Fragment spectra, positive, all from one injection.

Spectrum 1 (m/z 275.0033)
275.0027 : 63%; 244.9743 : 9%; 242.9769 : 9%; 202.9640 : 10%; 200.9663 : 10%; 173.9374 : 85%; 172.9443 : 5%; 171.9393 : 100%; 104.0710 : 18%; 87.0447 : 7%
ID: Likely formula C9H11BrN2O3 ([M+H]+, ion C9H12BrN2O3+). Retention 2.1 min.
Annotated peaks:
m/z 87.0447 C4H7O2+
m/z 104.0710 C4H10NO2+
m/z 171.9393 C5H3BrNO+
m/z 200.9663 C6H6BrN2O+ loss of C3H6O2
m/z 242.9769 C8H8BrN2O2+ loss of CH4O
m/z 275.0027 C9H12BrN2O3+ (precursor)
Possible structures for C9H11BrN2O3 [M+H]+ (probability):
0.46 methyl 3-[(4-bromo-1H-pyrrole-2-carbonyl)amino]propanoate, COC(=O)CCNC(=O)c1cc(Br)c[nH]1
0.03 methyl 3-[(5-bromo-1H-pyrrole-2-carbonyl)amino]propanoate, COC(=O)CCNC(=O)c1ccc(Br)[nH]1
0.51 something else

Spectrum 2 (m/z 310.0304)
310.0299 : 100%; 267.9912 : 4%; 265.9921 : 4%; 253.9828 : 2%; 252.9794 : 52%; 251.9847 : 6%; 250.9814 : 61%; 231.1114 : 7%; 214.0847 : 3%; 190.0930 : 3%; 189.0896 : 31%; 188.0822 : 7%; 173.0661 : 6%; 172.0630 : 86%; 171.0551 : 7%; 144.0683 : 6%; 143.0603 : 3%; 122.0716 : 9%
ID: Likely formula C11H12BrN5O ([M+H]+, ion C11H13BrN5O+). Retention 2.6 min.
Annotated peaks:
m/z 122.0716 C6H8N3+
m/z 171.0551 C10H7N2O+
m/z 188.0822 C10H10N3O+
m/z 189.0896 C10H11N3O+•
m/z 250.9814 C10H8BrN2O+ loss of CH5N3
m/z 265.9921 C10H9BrN3O+ loss of CH4N2
m/z 310.0299 C11H13BrN5O+ (precursor)
Possible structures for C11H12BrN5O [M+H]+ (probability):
0.18 Monobromoisophakellin, NC1=NC23CCCN2C(=O)c2[nH]cc(Br)c2C3N1
0.09 monobromophakellin, NC1=NC23CCCN2C(=O)c2cc(Br)cn2C3N1
0.07 NC1=NC2n3c(Br)ccc3C(=O)N3CCCC23N1
0.03 NC1=NC2c3cc(Br)[nH]c3C(=O)N3CCCC23N1 (in silico)
0.63 something else

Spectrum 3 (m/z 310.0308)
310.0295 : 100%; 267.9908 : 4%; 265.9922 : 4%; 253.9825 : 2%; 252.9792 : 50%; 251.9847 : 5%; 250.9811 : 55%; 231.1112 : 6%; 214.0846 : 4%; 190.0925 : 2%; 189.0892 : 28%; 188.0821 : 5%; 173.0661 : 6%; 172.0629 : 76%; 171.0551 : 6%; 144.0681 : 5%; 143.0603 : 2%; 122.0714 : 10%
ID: Likely formula C11H12BrN5O ([M+H]+, ion C11H13BrN5O+). Retention 2.6 min.
Annotated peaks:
m/z 122.0714 C6H8N3+
m/z 171.0551 C10H7N2O+
m/z 172.0629 C8H6N5+
m/z 188.0821 C10H10N3O+
m/z 189.0892 C10H11N3O+•
m/z 250.9811 C10H8BrN2O+ loss of CH5N3
m/z 265.9922 C10H9BrN3O+ loss of CH4N2
m/z 310.0295 C11H13BrN5O+ (precursor)
Possible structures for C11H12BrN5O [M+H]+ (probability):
0.18 Monobromoisophakellin, NC1=NC23CCCN2C(=O)c2[nH]cc(Br)c2C3N1
0.09 monobromophakellin, NC1=NC23CCCN2C(=O)c2cc(Br)cn2C3N1
0.07 NC1=NC2n3c(Br)ccc3C(=O)N3CCCC23N1
0.03 NC1=NC2c3cc(Br)[nH]c3C(=O)N3CCCC23N1 (in silico)
0.63 something else

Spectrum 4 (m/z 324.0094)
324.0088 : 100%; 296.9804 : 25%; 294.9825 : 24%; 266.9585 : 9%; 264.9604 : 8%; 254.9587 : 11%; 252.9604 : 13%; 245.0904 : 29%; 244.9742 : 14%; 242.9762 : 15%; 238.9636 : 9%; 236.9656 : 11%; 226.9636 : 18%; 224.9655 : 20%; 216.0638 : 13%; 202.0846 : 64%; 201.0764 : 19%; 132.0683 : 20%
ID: Likely formula C11H10BrN5O2 ([M+H]+, ion C11H11BrN5O2+). Retention 3.2 min.
Annotated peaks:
m/z 132.0683 C8H8N2+•
m/z 201.0764 C10H9N4O+
m/z 202.0846 C10H10N4O+•
m/z 216.0638 C10H8N4O2+•
m/z 224.9655 C8H6BrN2O+ loss of C3H5N3O
m/z 236.9656 C9H6BrN2O+ loss of C2H5N3O
m/z 242.9762 C8H8BrN2O2+ loss of C3H3N3
m/z 245.0904 C11H11N5O2+•
m/z 252.9604 C9H6BrN2O2+ loss of C2H5N3
m/z 264.9604 C10H6BrN2O2+ loss of CH5N3
m/z 294.9825 C10H8BrN4O2+ loss of CH3N
m/z 324.0088 C11H11BrN5O2+ (precursor)
Possible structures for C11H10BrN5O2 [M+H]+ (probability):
0.07 Nc1nc(O)c(C2=CCNC(=O)c3[nH]c(Br)cc32)[nH]1
0.07 Nc1nc(O)c(C2=CCNC(=O)c3[nH]cc(Br)c32)[nH]1
0.86 something else

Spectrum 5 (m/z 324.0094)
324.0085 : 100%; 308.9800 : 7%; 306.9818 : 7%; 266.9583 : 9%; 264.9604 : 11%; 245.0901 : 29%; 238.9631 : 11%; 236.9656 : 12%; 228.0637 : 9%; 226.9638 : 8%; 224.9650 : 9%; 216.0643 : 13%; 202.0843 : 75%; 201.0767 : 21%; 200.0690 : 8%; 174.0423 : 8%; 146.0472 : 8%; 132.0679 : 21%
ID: Likely formula C11H10BrN5O2 ([M+H]+, ion C11H11BrN5O2+). Retention 3.7 min.
Annotated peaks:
m/z 132.0679 C8H8N2+•
m/z 146.0472 C6H4N5+
m/z 200.0690 C10H8N4O+•
m/z 201.0767 C10H9N4O+
m/z 202.0843 C10H10N4O+•
m/z 216.0643 C10H8N4O2+•
m/z 228.0637 C11H8N4O2+•
m/z 236.9656 C9H6BrN2O+ loss of C2H5N3O
m/z 245.0901 C11H11N5O2+•
m/z 264.9604 C10H6BrN2O2+ loss of CH5N3
m/z 306.9818 C11H8BrN4O2+ loss of NH3
m/z 324.0085 C11H11BrN5O2+ (precursor)
Possible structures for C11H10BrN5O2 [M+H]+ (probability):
0.07 Nc1nc(O)c(C2=CCNC(=O)c3[nH]c(Br)cc32)[nH]1
0.07 Nc1nc(O)c(C2=CCNC(=O)c3[nH]cc(Br)c32)[nH]1
0.86 something else

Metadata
Organism or sample type: Axinella (sponge)
Run details: extract: dichloromethane-methanol (1:1); method: C18 reversed phase, positive ESI, Bruker ImpactII Qq-TOF; setting: Solomon Islands; material: frozen sponge tissue
Title: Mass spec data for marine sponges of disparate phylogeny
Tags: Marine sponge, Natural products
Repository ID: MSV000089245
